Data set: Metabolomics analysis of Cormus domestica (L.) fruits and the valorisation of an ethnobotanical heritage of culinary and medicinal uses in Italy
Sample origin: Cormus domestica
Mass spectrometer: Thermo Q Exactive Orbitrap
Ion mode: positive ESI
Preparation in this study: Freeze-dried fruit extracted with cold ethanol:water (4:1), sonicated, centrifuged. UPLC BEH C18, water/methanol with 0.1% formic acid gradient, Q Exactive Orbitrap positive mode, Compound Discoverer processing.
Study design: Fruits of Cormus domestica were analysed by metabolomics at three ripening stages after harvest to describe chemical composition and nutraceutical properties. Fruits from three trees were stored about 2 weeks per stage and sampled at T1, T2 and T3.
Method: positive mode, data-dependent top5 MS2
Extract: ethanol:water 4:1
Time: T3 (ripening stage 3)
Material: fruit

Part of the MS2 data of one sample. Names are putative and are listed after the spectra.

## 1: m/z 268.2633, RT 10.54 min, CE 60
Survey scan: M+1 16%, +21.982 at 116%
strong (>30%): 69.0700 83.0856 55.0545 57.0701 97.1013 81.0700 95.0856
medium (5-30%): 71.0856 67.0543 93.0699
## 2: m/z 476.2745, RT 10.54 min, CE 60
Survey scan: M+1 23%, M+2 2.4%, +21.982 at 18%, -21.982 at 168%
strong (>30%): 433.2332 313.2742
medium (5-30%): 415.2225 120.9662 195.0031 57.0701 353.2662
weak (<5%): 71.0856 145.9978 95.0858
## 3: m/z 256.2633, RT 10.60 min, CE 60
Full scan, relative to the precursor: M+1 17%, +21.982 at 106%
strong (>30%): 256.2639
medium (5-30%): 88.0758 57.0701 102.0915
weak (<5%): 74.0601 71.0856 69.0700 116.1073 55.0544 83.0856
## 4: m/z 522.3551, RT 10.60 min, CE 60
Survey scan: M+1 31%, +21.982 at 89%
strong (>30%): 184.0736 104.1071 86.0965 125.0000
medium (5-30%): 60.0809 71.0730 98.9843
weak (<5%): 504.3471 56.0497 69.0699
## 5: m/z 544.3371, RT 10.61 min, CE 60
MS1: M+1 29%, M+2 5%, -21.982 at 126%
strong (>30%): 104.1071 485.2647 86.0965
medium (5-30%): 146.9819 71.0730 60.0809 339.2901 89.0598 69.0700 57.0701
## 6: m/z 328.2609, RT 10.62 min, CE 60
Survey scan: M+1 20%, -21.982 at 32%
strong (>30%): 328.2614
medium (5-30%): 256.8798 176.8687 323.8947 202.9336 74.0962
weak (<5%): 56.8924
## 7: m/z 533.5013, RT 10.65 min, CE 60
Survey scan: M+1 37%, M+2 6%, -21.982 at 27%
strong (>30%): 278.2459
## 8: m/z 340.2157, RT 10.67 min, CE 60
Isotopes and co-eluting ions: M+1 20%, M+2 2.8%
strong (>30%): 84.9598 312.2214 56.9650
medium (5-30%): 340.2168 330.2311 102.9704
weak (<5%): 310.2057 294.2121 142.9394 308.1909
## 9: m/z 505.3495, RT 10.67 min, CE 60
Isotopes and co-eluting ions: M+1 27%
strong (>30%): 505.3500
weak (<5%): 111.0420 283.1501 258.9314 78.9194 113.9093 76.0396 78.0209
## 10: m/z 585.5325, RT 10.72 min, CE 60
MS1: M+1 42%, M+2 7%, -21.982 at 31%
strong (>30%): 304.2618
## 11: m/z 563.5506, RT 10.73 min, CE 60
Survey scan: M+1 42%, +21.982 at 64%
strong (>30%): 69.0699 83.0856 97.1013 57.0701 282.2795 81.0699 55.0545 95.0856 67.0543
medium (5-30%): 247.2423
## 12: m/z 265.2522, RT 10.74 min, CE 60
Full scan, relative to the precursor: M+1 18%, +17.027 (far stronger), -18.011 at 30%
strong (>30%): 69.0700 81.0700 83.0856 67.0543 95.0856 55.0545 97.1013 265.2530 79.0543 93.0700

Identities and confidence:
1 (268.2633): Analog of FA 18:1 amide; mass difference -14.0157, -CH2. Likely C17H33NO, observed as [M+H]+. Most simply one CH2 fewer (demethylated form or lower homolog), position undetermined.
Peak formulas, by exact mass: 97.1013 C7H13+; 95.0856 C7H11+; 93.0699 C7H9+; 83.0856 C6H11+; 81.0700 C6H9+; 71.0856 C5H11+; 69.0700 C5H9+; 67.0543 C5H7+; 57.0701 C4H9+; 55.0545 C4H7+
2 (476.2745): [M+Na]+ of LPE 16:0, C21H44NO7P; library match, given at the level the spectrum supports.
Peak formulas, by exact mass: 433.2332 C19H39NaO7P+ (loss of C2H5N); 415.2225 C19H37NaO6P+ (loss of C2H7NO); 353.2662 C19H38NaO4+; 313.2742 C19H37O3+; 195.0031 C3H9NaO6P+; 145.9978 C2H6NNaO3P+; 95.0858 C7H11+; 71.0856 C5H11+; 57.0701 C4H9+
3 (256.2633): [M+H]+ of Palmitamide (C16H33NO); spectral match. CCCCCCCCCCCCCCCC(N)=O Shorthand FA 16:0 amide. Chain, branch and double-bond positions are not determined.
Peak formulas, by exact mass: 256.2639 C16H34NO+ (precursor); 116.1073 C6H14NO+; 102.0915 C5H12NO+; 88.0758 C4H10NO+; 83.0856 C6H11+; 74.0601 C3H8NO+; 71.0856 C5H11+; 69.0700 C5H9+; 57.0701 C4H9+; 55.0544 C4H7+
4 (522.3551): LPC 18:1, C26H52NO7P, [M+H]+; lysophosphatidylcholine by its class-specific fragments.
Peak formulas, by exact mass: 184.0736 C5H15NO4P+; 125.0000 C2H6O4P+; 104.1071 C5H14NO+; 98.9843 H4O4P+; 86.0965 C5H12N+; 60.0809 C3H10N+
5 (544.3371): C26H52NO7P, seen as [M+Na]+: LPC 18:1.
Peak formulas, by exact mass: 485.2647 C23H43NaO7P+ (loss of C3H9N); 339.2901 C21H39O3+; 146.9819 C2H5NaO4P+; 104.1071 C5H14NO+; 86.0965 C5H12N+
6 (328.2609): Unassigned.
7 (533.5013): Ion formula C32H66N2NaO2+; adduct and structure open. This ion alone may not settle the call.
Peak formulas, by exact mass: 278.2459 C16H33NNaO+
8 (340.2157): Unassigned.
9 (505.3495): Unassigned.
10 (585.5325): Ion formula C36H70N2NaO2+; adduct and structure open. This ion alone may not settle the call. Estimated probability 0.98.
Peak formulas, by exact mass: 304.2618 C18H35NNaO+
11 (563.5506): Ion formula C36H71N2O2+; adduct and structure open. Class: Fatty Acyls. Estimated probability 1.00.
Peak formulas, by exact mass: 282.2795 C18H36NO+; 247.2423 C18H31+; 97.1013 C7H13+; 95.0856 C7H11+; 83.0856 C6H11+; 81.0699 C6H9+; 69.0699 C5H9+; 67.0543 C5H7+; 57.0701 C4H9+; 55.0545 C4H7+
12 (265.2522): Ion formula C18H33O+; adduct and structure open.
Peak formulas, by exact mass: 265.2530 C18H33O+ (precursor); 97.1013 C7H13+; 95.0856 C7H11+; 93.0700 C7H9+; 83.0856 C6H11+; 81.0700 C6H9+; 79.0543 C6H7+; 69.0700 C5H9+; 67.0543 C5H7+; 55.0545 C4H7+
